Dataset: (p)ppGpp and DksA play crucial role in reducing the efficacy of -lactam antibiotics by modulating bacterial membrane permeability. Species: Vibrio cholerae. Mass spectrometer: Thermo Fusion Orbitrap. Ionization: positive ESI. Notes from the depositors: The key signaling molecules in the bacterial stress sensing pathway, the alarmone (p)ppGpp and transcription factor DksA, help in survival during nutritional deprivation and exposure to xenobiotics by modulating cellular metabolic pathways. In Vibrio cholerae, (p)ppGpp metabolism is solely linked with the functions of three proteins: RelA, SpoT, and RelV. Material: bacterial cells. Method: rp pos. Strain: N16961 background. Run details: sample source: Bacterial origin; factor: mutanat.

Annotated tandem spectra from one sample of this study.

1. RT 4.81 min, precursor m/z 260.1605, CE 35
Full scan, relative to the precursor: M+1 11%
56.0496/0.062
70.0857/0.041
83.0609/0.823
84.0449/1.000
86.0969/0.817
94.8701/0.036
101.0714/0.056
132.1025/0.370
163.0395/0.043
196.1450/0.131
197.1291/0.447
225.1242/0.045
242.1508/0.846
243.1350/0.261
Ion C11H22N3O4+, likely [M+H]+ of C11H21N3O4; structure open. Class: Carboxylic acids and derivatives. Estimated probability 0.97.
Chance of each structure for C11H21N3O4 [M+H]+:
  Gln-Ile, CCC(C)C(NC(=O)C(N)CCC(N)=O)C(=O)O (10%)
  Gln-Leu, CC(C)CC(NC(=O)C(N)CCC(N)=O)C(=O)O (6%)
  none of these (84%)
Peak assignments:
  m/z 56.0496 C3H6N+
  m/z 83.0609 C4H7N2+
  m/z 84.0449 C4H6NO+
  m/z 86.0969 C5H12N+
  m/z 101.0714 C4H9N2O+
  m/z 132.1025 C6H14NO2+
  m/z 196.1450 C10H18N3O+ (loss of CH2O2 + H2O)
  m/z 197.1291 C10H17N2O2+ (loss of CH5NO2)
  m/z 225.1242 C11H17N2O3+ (loss of H2O + NH3)
  m/z 242.1508 C11H20N3O3+ (loss of H2O)
  m/z 243.1350 C11H19N2O4+ (loss of NH3)

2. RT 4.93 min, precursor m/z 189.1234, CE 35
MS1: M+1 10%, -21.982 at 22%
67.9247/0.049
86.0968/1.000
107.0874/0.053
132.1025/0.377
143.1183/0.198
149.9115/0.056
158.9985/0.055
Ion C8H17N2O3+, likely [M+H]+ of C8H16N2O3; structure open. Class: Carboxylic acids and derivatives. Estimated probability 0.97.
Chance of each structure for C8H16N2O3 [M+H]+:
  Gly-Ile, CCC(C)C(NC(=O)CN)C(=O)O (15%)
  Gly-Leu, CC(C)CC(NC(=O)CN)C(=O)O (12%)
  none of these (73%)
Peak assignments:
  m/z 86.0968 C5H12N+
  m/z 132.1025 C6H14NO2+ (loss of C2H3NO)
  m/z 143.1183 C7H15N2O+ (loss of CH2O2)

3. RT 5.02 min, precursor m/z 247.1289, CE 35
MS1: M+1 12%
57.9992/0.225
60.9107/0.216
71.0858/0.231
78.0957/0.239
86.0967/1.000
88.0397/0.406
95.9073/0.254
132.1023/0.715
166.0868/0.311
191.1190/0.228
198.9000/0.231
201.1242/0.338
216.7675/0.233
Ion formula C10H19N2O5+; adduct and structure open. Class: Carboxylic acids and derivatives. Estimated probability 0.96.
Peak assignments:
  m/z 71.0858 C5H11+
  m/z 86.0967 C5H12N+
  m/z 88.0397 C3H6NO2+
  m/z 132.1023 C6H14NO2+
  m/z 166.0868 C9H12NO2+ (loss of CH7NO3)
  m/z 201.1242 C9H17N2O3+ (loss of CH2O2)

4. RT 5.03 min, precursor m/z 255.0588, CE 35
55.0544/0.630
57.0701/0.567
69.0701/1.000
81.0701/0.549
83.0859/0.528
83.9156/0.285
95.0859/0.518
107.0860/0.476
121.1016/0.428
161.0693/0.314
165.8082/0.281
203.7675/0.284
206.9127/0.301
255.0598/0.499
Ion formula C8H12N2NaO6+; adduct and structure open. Class: Carboxylic acids and derivatives. This ion alone may not settle the call. Estimated probability 0.95.
Peak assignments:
  m/z 55.0544 C4H7+
  m/z 57.0701 C4H9+
  m/z 69.0701 C5H9+
  m/z 81.0701 C6H9+
  m/z 83.0859 C6H11+
  m/z 95.0859 C7H11+
  m/z 255.0598 C8H12N2NaO6+ precursor

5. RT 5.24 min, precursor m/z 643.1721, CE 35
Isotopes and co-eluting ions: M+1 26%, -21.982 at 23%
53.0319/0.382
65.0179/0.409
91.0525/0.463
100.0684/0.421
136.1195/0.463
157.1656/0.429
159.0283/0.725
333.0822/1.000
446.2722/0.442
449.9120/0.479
No annotation.

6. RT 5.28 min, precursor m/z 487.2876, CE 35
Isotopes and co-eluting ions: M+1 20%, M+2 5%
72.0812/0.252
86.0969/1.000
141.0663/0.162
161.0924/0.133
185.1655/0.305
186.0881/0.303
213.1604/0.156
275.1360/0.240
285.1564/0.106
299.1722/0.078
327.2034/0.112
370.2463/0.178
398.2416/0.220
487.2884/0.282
Ion C21H39N6O7+, likely [M+H]+ of C21H38N6O7; structure open. Class: Polypeptides. Estimated probability 0.99.
Peak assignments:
  m/z 72.0812 C4H10N+
  m/z 86.0969 C5H12N+
  m/z 141.0663 C6H9N2O2+
  m/z 161.0924 C6H13N2O3+
  m/z 185.1655 C10H21N2O+
  m/z 186.0881 C7H12N3O3+
  m/z 213.1604 C11H21N2O2+
  m/z 275.1360 C10H19N4O5+
  m/z 285.1564 C12H21N4O4+
  m/z 299.1722 C13H23N4O4+
  m/z 327.2034 C15H27N4O4+
  m/z 370.2463 C17H32N5O4+
  m/z 398.2416 C18H32N5O5+ (loss of C3H7NO2)
  m/z 487.2884 C21H39N6O7+ precursor

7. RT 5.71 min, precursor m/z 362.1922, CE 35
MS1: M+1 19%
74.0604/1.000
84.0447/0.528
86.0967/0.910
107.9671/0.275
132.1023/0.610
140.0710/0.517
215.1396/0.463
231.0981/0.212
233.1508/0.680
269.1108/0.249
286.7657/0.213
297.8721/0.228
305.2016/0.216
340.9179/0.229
Ion C15H28N3O7+, likely [M+H]+ of C15H27N3O7; structure open. Class: Carboxylic acids and derivatives. Estimated probability 0.95.
Peak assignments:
  m/z 74.0604 C3H8NO+
  m/z 84.0447 C4H6NO+
  m/z 86.0967 C5H12N+
  m/z 132.1023 C6H14NO2+
  m/z 140.0710 C7H10NO2+
  m/z 215.1396 C10H19N2O3+
  m/z 231.0981 C9H15N2O5+
  m/z 233.1508 C10H21N2O4+

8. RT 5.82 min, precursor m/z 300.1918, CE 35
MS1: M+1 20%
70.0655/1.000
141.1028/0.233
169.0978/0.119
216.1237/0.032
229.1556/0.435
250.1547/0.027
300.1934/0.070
Ion C14H26N3O4+, likely [M+H]+ of C14H25N3O4; structure open. Estimated probability 0.98.
Chance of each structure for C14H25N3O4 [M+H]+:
  Ala-Pro-Ile, CCC(C)C(NC(=O)C1CCCN1C(=O)C(C)N)C(=O)O (48%)
  Ala-Pro-Leu, CC(C)CC(NC(=O)C1CCCN1C(=O)C(C)N)C(=O)O (12%)
  none of these (40%)
Peak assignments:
  m/z 70.0655 C4H8N+
  m/z 141.1028 C7H13N2O+
  m/z 169.0978 C8H13N2O2+
  m/z 229.1556 C11H21N2O3+ (loss of C3H5NO)
  m/z 300.1934 C14H26N3O4+ precursor

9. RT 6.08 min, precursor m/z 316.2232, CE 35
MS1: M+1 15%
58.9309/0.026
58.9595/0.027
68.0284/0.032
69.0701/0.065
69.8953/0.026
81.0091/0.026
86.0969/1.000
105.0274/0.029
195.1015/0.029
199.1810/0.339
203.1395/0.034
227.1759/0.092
Ion C15H30N3O4+, likely [M+H]+ of C15H29N3O4; structure open. Class: Polypeptides. Estimated probability 0.99.
Chance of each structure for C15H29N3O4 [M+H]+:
  Ile-Ile-Ala, CCC(C)C(N)C(=O)NC(C(=O)NC(C)C(=O)O)C(C)CC (9%)
  Leu-Leu-Ala, CC(C)CC(N)C(=O)NC(CC(C)C)C(=O)NC(C)C(=O)O (6%)
  Ile-Leu-Ala, CCC(C)C(N)C(=O)NC(CC(C)C)C(=O)NC(C)C(=O)O (6%)
  Leu-Ile-Ala, CCC(C)C(NC(=O)C(N)CC(C)C)C(=O)NC(C)C(=O)O (5%)
  none of these (74%)
Peak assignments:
  m/z 69.0701 C5H9+
  m/z 86.0969 C5H12N+
  m/z 199.1810 C11H23N2O+
  m/z 227.1759 C12H23N2O2+ (loss of C3H7NO2)

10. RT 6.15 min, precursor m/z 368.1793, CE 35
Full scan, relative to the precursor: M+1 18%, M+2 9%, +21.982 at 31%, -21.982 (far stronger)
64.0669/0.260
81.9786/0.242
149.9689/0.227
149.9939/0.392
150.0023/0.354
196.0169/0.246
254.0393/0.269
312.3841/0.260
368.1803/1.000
Ion C15H27N3NaO6+, likely [M+Na]+ of C15H27N3O6; structure open. Class: Carboxylic acids and derivatives. This ion alone may not settle the call. Estimated probability 0.93.
Peak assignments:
  m/z 150.0023 CH5NNaO6+
  m/z 254.0393 C7H9N3NaO6+
  m/z 368.1803 C15H27N3NaO6+ precursor

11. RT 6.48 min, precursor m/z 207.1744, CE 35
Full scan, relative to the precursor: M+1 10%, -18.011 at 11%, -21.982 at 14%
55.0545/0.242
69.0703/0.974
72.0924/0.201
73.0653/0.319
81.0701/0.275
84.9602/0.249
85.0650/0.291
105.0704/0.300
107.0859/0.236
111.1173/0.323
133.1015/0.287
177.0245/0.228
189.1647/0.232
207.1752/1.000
Ion formula C14H23O+; adduct and structure open. Estimated probability 0.98.
Peak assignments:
  m/z 55.0545 C4H7+
  m/z 69.0703 C5H9+
  m/z 73.0653 C4H9O+
  m/z 81.0701 C6H9+
  m/z 85.0650 C5H9O+
  m/z 105.0704 C8H9+
  m/z 107.0859 C8H11+
  m/z 111.1173 C8H15+ (loss of C6H8O)
  m/z 133.1015 C10H13+ (loss of C4H10O)
  m/z 189.1647 C14H21+ (loss of H2O)
  m/z 207.1752 C14H23O+ precursor

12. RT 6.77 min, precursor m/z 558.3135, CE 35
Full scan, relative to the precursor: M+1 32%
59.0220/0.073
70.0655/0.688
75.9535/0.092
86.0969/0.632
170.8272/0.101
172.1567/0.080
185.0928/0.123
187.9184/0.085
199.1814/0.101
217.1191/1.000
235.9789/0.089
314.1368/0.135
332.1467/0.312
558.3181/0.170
Ion C25H44N5O9+, likely [M+H]+ of C25H43N5O9; structure open. Class: Polypeptides. Estimated probability 0.98.
Peak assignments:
  m/z 70.0655 C4H8N+
  m/z 86.0969 C5H12N+
  m/z 172.1567 C7H18N5+
  m/z 185.0928 C8H13N2O3+
  m/z 199.1814 C11H23N2O+
  m/z 217.1191 C9H17N2O4+
  m/z 235.9789 C4H2N3O9+
  m/z 314.1368 C13H20N3O6+
  m/z 332.1467 C13H22N3O7+
  m/z 558.3181 C25H44N5O9+ precursor

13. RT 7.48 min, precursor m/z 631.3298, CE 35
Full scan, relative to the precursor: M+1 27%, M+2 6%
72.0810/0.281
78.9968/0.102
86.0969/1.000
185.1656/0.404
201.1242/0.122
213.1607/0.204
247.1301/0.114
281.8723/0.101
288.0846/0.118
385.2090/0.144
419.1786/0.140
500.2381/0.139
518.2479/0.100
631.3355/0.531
Ion C27H47N6O11+, likely [M+H]+ of C27H46N6O11; structure open. Class: Carboxylic acids and derivatives. Estimated probability 0.97.
Peak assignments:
  m/z 72.0810 C4H10N+
  m/z 86.0969 C5H12N+
  m/z 185.1656 C10H21N2O+
  m/z 201.1242 C9H17N2O3+
  m/z 213.1607 C11H21N2O2+
  m/z 247.1301 C10H19N2O5+
  m/z 288.0846 C10H14N3O7+
  m/z 419.1786 C16H27N4O9+
  m/z 500.2381 C21H34N5O9+
  m/z 518.2479 C21H36N5O10+
  m/z 631.3355 C27H47N6O11+ precursor

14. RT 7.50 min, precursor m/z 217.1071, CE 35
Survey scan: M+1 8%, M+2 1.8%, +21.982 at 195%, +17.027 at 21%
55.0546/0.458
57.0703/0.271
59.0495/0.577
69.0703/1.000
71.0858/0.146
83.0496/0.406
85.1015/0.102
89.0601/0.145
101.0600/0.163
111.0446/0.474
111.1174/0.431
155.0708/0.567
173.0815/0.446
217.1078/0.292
Ion formula C10H17O5+; adduct and structure open. Estimated probability 0.93.
Peak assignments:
  m/z 55.0546 C4H7+
  m/z 57.0703 C4H9+
  m/z 59.0495 C3H7O+
  m/z 69.0703 C5H9+
  m/z 71.0858 C5H11+
  m/z 83.0496 C5H7O+
  m/z 85.1015 C6H13+
  m/z 89.0601 C4H9O2+
  m/z 101.0600 C5H9O2+
  m/z 111.0446 C6H7O2+
  m/z 111.1174 C8H15+
  m/z 155.0708 C8H11O3+ (loss of C2H6O2)
  m/z 173.0815 C8H13O4+ (loss of C2H4O)
  m/z 217.1078 C10H17O5+ precursor

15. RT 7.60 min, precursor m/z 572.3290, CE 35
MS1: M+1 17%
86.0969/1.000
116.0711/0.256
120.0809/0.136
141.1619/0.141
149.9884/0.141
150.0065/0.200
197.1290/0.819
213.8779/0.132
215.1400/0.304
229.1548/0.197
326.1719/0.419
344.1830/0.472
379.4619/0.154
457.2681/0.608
Ion C26H46N5O9+, likely [M+H]+ of C26H45N5O9; structure open. Class: Polypeptides. Estimated probability 0.95.
Peak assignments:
  m/z 86.0969 C5H12N+
  m/z 116.0711 C5H10NO2+
  m/z 120.0809 C8H10N+
  m/z 197.1290 C10H17N2O2+
  m/z 215.1400 C10H19N2O3+
  m/z 326.1719 C15H24N3O5+
  m/z 344.1830 C15H26N3O6+
  m/z 457.2681 C21H37N4O7+

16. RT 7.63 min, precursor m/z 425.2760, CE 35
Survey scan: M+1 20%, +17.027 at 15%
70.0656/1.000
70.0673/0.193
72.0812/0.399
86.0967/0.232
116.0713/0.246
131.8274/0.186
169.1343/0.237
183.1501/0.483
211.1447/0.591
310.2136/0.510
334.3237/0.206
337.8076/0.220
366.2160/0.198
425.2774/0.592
Ion C21H37N4O5+, likely [M+H]+ of C21H36N4O5; structure open. Estimated probability 0.97.
Chance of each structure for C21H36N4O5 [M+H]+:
  CC(C)CC(N)C(=O)N1CCCC1C(=O)NC(C(=O)N1CCCC1C(=O)O)C(C)C (in silico) (11%)
  CCC(C)C(N)C(=O)N1CCCC1C(=O)NC(C(=O)N1CCCC1C(=O)O)C(C)C (in silico) (3%)
  none of these (86%)
Peak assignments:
  m/z 70.0656 C4H8N+
  m/z 72.0812 C4H10N+
  m/z 86.0967 C5H12N+
  m/z 116.0713 C5H10NO2+
  m/z 169.1343 C9H17N2O+
  m/z 183.1501 C10H19N2O+
  m/z 211.1447 C11H19N2O2+
  m/z 310.2136 C16H28N3O3+
  m/z 366.2160 C19H30N2O5+•
  m/z 425.2774 C21H37N4O5+ precursor

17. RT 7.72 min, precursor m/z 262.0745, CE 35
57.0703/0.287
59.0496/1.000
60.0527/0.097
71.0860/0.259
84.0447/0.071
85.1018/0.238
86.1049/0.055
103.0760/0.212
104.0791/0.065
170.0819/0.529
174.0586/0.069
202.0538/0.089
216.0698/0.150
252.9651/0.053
Ion formula C10H16NO5S+; adduct and structure open. Class: Carboxylic acids and derivatives. Estimated probability 0.95.
Peak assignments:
  m/z 57.0703 C4H9+
  m/z 59.0496 C3H7O+
  m/z 71.0860 C5H11+
  m/z 84.0447 C4H6NO+
  m/z 85.1018 C6H13+
  m/z 103.0760 C5H11O2+
  m/z 170.0819 C8H12NO3+ (loss of C2H4O2S)
  m/z 174.0586 C7H12NO2S+ (loss of C3H4O3)
  m/z 202.0538 C8H12NO3S+ (loss of C2H4O2)
  m/z 216.0698 C9H14NO3S+ (loss of CH2O2)

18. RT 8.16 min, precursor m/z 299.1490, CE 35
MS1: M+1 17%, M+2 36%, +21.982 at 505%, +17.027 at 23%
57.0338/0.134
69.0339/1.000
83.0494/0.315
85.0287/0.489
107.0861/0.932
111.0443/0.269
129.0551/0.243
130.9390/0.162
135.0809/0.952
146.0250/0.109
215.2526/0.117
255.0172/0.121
Ion C15H23O6+, likely [M+H]+ of C15H22O6; structure open. Estimated probability 0.95.
Chance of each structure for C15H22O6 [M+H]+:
  Cc1ccc(C2OCC(O)C(C(O)C(O)CO)O2)cc1C (14%)
  Cc1ccc(C2OC(CO)C(O)C(C(O)CO)O2)cc1C (11%)
  Cc1ccc(C2OCC(O)C(C(O)C(O)CO)O2)c(C)c1 (5%)
  none of these (70%)
Peak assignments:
  m/z 57.0338 C3H5O+
  m/z 69.0339 C4H5O+
  m/z 83.0494 C5H7O+
  m/z 85.0287 C4H5O2+
  m/z 107.0861 C8H11+
  m/z 111.0443 C6H7O2+
  m/z 129.0551 C6H9O3+
  m/z 135.0809 C9H11O+

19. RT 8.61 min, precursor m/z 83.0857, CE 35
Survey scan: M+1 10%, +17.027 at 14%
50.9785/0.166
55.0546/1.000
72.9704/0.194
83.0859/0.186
Ion formula C6H11+; adduct and structure open. Estimated probability 0.94.
Chance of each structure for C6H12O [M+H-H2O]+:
  1-hexen-3-ol, C=CC(O)CCC (15%)
  Cyclohexanol, OC1CCCCC1 (8%)
  1-Methylcyclopentanol, CC1(O)CCCC1 (4%)
  3-Methyl-1-penten-3-ol, C=CC(C)(O)CC (4%)
  none of these (69%)
Peak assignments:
  m/z 55.0546 C4H7+ (loss of C2H4)
  m/z 83.0859 C6H11+ precursor

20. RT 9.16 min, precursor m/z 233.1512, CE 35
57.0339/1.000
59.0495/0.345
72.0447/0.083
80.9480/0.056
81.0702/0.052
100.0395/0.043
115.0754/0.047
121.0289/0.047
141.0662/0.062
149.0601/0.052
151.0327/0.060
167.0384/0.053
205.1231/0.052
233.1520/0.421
Ion formula C13H22NaO2+; adduct and structure open. This ion alone may not settle the call. Estimated probability 0.97.
Peak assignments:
  m/z 57.0339 C3H5O+
  m/z 59.0495 C3H7O+
  m/z 81.0702 C6H9+
  m/z 115.0754 C6H11O2+
  m/z 233.1520 C13H22NaO2+ precursor

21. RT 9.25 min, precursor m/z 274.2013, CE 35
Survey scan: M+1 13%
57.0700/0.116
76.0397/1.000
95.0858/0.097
Ion formula C14H28NO4+; adduct and structure open. Class: Carboxylic acids and derivatives. Estimated probability 0.99.
Chance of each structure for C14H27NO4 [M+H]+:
  CCCCCCCCCCC(O)C(=O)NCC(=O)O (in silico) (7%)
  2-(12-hydroxydodecanoylamino)acetic acid, O=C(O)CNC(=O)CCCCCCCCCCCO (6%)
  2-(9-hydroxydodecanoylamino)acetic acid, CCCC(O)CCCCCCCC(=O)NCC(=O)O (4%)
  none of these (83%)
Peak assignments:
  m/z 57.0700 C4H9+
  m/z 76.0397 C2H6NO2+
  m/z 95.0858 C7H11+

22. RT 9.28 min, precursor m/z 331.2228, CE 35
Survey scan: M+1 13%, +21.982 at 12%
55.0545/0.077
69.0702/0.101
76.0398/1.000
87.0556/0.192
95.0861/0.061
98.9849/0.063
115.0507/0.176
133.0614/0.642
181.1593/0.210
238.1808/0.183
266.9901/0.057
Ion C16H31N2O5+, likely [M+H]+ of C16H30N2O5; structure open. Class: Carboxylic acids and derivatives. Estimated probability 0.97.
Chance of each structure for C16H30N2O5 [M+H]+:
  CCCCCCCCCC(O)CC(=O)NCC(=O)NCC(=O)O (in silico) (20%)
  none of these (80%)
Peak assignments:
  m/z 55.0545 C4H7+
  m/z 69.0702 C5H9+
  m/z 76.0398 C2H6NO2+
  m/z 87.0556 C3H7N2O+
  m/z 95.0861 C7H11+
  m/z 115.0507 C4H7N2O2+
  m/z 133.0614 C4H9N2O3+
  m/z 181.1593 C12H21O+
  m/z 238.1808 C14H24NO2+ (loss of C2H7NO3)

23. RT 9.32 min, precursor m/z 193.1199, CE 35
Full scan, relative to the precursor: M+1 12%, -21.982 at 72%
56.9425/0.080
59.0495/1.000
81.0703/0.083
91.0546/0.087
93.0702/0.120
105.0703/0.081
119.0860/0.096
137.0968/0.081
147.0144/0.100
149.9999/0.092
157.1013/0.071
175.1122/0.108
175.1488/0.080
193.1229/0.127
Ion formula C12H17O2+; adduct and structure open. Estimated probability 0.92.
Chance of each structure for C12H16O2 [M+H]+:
  4-Methyl-2-(1-phenylethyl)-1,3-dioxolane, CC1COC(C(C)c2ccccc2)O1 (21%)
  none of these (79%)
Peak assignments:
  m/z 59.0495 C3H7O+
  m/z 81.0703 C6H9+
  m/z 91.0546 C7H7+
  m/z 93.0702 C7H9+
  m/z 105.0703 C8H9+ (loss of C4H8O2)
  m/z 119.0860 C9H11+ (loss of C3H6O2)
  m/z 137.0968 C9H13O+ (loss of C3H4O)
  m/z 157.1013 C12H13+ (loss of 2 H2O)
  m/z 175.1122 C12H15O+ (loss of H2O)
  m/z 193.1229 C12H17O2+ precursor

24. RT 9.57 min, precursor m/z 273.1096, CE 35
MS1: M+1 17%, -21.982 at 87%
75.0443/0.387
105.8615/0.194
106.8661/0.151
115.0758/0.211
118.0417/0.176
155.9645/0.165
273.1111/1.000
Ion C14H18NaO4+, likely [M+Na]+ of C14H18O4; structure open. This ion alone may not settle the call. Estimated probability 0.91.
Peak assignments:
  m/z 75.0443 C3H7O2+
  m/z 115.0758 C6H11O2+
  m/z 118.0417 C8H6O+•
  m/z 273.1111 C14H18NaO4+ precursor

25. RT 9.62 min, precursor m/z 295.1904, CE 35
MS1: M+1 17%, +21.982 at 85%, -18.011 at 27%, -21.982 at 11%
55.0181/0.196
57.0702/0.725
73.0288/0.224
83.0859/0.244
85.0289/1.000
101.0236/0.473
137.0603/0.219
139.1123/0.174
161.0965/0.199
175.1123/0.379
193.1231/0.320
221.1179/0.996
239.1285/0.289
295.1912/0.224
Ion C17H27O4+, likely [M+H]+ of C17H26O4; structure open. Estimated probability 0.86.
Peak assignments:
  m/z 55.0181 C3H3O+
  m/z 57.0702 C4H9+
  m/z 73.0288 C3H5O2+
  m/z 83.0859 C6H11+
  m/z 85.0289 C4H5O2+
  m/z 101.0236 C4H5O3+
  m/z 137.0603 C8H9O2+
  m/z 139.1123 C9H15O+
  m/z 161.0965 C11H13O+
  m/z 175.1123 C12H15O+
  m/z 193.1231 C12H17O2+
  m/z 221.1179 C13H17O3+ (loss of C4H10O)
  m/z 239.1285 C13H19O4+ (loss of C4H8)
  m/z 295.1912 C17H27O4+ precursor

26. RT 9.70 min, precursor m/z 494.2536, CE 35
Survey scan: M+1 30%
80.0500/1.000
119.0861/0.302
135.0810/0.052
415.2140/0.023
Precursor ion composition C29H36NO6+; no structure assigned.
Peak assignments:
  m/z 80.0500 C5H6N+
  m/z 119.0861 C9H11+
  m/z 135.0810 C9H11O+

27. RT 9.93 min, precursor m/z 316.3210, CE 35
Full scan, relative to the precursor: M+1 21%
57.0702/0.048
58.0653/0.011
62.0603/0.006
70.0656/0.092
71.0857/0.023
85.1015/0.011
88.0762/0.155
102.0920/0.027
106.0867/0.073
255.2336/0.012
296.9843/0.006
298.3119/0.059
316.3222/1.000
Ion formula C19H42NO2+; adduct and structure open. Estimated probability 1.00.
Peak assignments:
  m/z 57.0702 C4H9+
  m/z 71.0857 C5H11+
  m/z 85.1015 C6H13+
  m/z 298.3119 C19H40NO+ (loss of H2O)
  m/z 316.3222 C19H42NO2+ precursor

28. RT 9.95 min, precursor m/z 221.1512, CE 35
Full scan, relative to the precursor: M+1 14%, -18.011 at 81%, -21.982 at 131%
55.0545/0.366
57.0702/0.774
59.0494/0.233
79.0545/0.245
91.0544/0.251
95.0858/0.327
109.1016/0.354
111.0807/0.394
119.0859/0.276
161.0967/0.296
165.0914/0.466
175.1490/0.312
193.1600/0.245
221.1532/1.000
Ion formula C12H22NaO2+; adduct and structure open. Class: Lactones. This ion alone may not settle the call. Estimated probability 0.97.
Peak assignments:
  m/z 55.0545 C4H7+
  m/z 57.0702 C4H9+
  m/z 59.0494 C3H7O+
  m/z 79.0545 C6H7+
  m/z 91.0544 C7H7+
  m/z 95.0858 C7H11+
  m/z 109.1016 C8H13+
  m/z 111.0807 C7H11O+
  m/z 119.0859 C9H11+
  m/z 221.1532 C12H22NaO2+ precursor

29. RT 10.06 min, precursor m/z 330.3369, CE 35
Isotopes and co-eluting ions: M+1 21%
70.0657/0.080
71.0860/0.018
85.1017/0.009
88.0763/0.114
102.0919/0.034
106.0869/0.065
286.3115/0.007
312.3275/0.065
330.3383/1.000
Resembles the [M+H]+ spectrum of 2,2'-(Tetradecylimino)diethanol (CCCCCCCCCCCCCCN(CCO)CCO, m/z 302.3054); the precursor differs by +C2H4. Ion C20H44NO2+, neutral C20H43NO2. Suggests C2H4 more (chain two carbons longer, or two methyls). Treat the relationship as a lead only.
Peak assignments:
  m/z 70.0657 C4H8N+
  m/z 71.0860 C5H11+
  m/z 85.1017 C6H13+
  m/z 88.0763 C4H10NO+
  m/z 102.0919 C5H12NO+
  m/z 106.0869 C4H12NO2+
  m/z 286.3115 C18H40NO+ (loss of C2H4O)
  m/z 312.3275 C20H42NO+ (loss of H2O)
  m/z 330.3383 C20H44NO2+ precursor

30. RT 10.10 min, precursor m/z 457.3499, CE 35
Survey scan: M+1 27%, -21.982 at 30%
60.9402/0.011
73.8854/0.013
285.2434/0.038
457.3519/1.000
Ion C24H50NaO6+, likely [M+Na]+ of C24H50O6; structure open. Class: Organooxygen compounds. This ion alone may not settle the call. Estimated probability 0.92.
Peak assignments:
  m/z 285.2434 C17H33O3+
  m/z 457.3519 C24H50NaO6+ precursor

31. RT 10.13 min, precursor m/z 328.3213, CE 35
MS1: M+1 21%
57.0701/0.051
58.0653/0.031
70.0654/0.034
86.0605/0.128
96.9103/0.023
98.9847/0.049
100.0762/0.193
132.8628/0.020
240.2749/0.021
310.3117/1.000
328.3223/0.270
Ion C20H42NO2+, likely [M+H]+ of C20H41NO2; structure open. Estimated probability 0.86.
Peak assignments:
  m/z 57.0701 C4H9+
  m/z 86.0605 C4H8NO+
  m/z 100.0762 C5H10NO+
  m/z 310.3117 C20H40NO+ (loss of H2O)
  m/z 328.3223 C20H42NO2+ precursor

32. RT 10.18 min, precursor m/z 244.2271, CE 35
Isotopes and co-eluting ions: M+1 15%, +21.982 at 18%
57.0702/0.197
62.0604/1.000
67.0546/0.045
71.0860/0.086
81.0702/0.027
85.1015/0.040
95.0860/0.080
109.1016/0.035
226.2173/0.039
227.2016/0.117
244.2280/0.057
C14H29NO2, seen as [M+H]+. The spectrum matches N-lauroylethanolamine, CCCCCCCCCCCC(=O)NCCO (MSI level 2). In shorthand, NAE 12:0. Branching and double-bond position are not determined by this spectrum. (Organonitrogen compounds).
Peak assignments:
  m/z 57.0702 C4H9+
  m/z 62.0604 C2H8NO+
  m/z 67.0546 C5H7+
  m/z 71.0860 C5H11+
  m/z 81.0702 C6H9+
  m/z 95.0860 C7H11+
  m/z 109.1016 C8H13+
  m/z 226.2173 C14H28NO+ (loss of H2O)
  m/z 227.2016 C14H27O2+ (loss of NH3)
  m/z 244.2280 C14H30NO2+ precursor

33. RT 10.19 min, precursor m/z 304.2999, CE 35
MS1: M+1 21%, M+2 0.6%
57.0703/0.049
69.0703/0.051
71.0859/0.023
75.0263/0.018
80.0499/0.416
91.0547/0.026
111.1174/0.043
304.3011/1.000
Ion formula C21H38N+; adduct and structure open. Class: Pyridines and derivatives. Estimated probability 1.00.
Peak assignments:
  m/z 57.0703 C4H9+
  m/z 69.0703 C5H9+
  m/z 71.0859 C5H11+
  m/z 80.0499 C5H6N+
  m/z 91.0547 C7H7+
  m/z 111.1174 C8H15+
  m/z 304.3011 C21H38N+ precursor
